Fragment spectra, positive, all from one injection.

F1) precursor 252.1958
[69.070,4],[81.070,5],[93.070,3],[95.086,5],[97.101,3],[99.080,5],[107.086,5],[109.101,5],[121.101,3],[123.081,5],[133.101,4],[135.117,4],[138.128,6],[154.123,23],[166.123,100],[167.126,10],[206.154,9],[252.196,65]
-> The ion is C15H26NO2+. Confidence 1.00. Observed at 4.3 min.
Annotated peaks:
  252.196 C15H26NO2+ (precursor)
  206.154 C13H20NO+ (C2H6O lost)
  166.123 C10H16NO+ (C5H10O lost)
  154.123 C9H16NO+ (C6H10O lost)
  123.081 C8H11O+ (C7H15NO lost)
  109.101 C8H13+ (C7H13NO2 lost)
  107.086 C8H11+ (C7H15NO2 lost)
  99.080 C6H11O+ (C9H15NO lost)
  95.086 C7H11+ (C8H15NO2 lost)
  81.070 C6H9+ (C9H17NO2 lost)

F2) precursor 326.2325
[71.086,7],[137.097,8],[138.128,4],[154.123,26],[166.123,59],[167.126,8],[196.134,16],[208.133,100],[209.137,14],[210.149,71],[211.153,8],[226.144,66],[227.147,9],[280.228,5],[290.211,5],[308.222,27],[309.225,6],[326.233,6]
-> Ion C18H32NO4+, likely [M+H]+ of C18H31NO4; structure open. Confidence 0.86. Observed at 4.4 min.
Annotated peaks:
  326.233 C18H32NO4+ (precursor)
  308.222 C18H30NO3+ (H2O lost)
  290.211 C18H28NO2+ (2 H2O lost)
  280.228 C17H30NO2+ (CH2O2 lost)
  226.144 C12H20NO3+ (C6H12O lost)
  210.149 C12H20NO2+ (C6H12O2 lost)
  208.133 C12H18NO2+ (C6H14O2 lost)
  196.134 C11H18NO2+ (C7H14O2 lost)
  166.123 C10H16NO+ (C8H16O3 lost)
  154.123 C9H16NO+ (C9H16O3 lost)
  137.097 C9H13O+ (C9H19NO3 lost)
  71.086 C5H11+

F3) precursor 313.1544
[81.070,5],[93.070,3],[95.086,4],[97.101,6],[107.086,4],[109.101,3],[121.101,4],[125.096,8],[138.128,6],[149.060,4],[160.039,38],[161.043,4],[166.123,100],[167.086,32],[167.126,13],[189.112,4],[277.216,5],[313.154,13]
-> Ion C18H21N2O3+, likely [M+H]+ of C18H20N2O3; structure open. Confidence 0.98. Observed at 4.4 min.
Annotated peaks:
  313.154 C18H21N2O3+ (precursor)
  167.086 C13H11+ (C5H10N2O3 lost)
  166.123 C10H16NO+ (C8H5NO2 lost)
  160.039 C9H6NO2+ (C9H15NO lost)
  138.128 C9H16N+ (C9H5NO3 lost)
  125.096 C8H13O+ (C10H8N2O2 lost)
  121.101 C9H13+ (C9H8N2O3 lost)
  97.101 C7H13+
  81.070 C6H9+

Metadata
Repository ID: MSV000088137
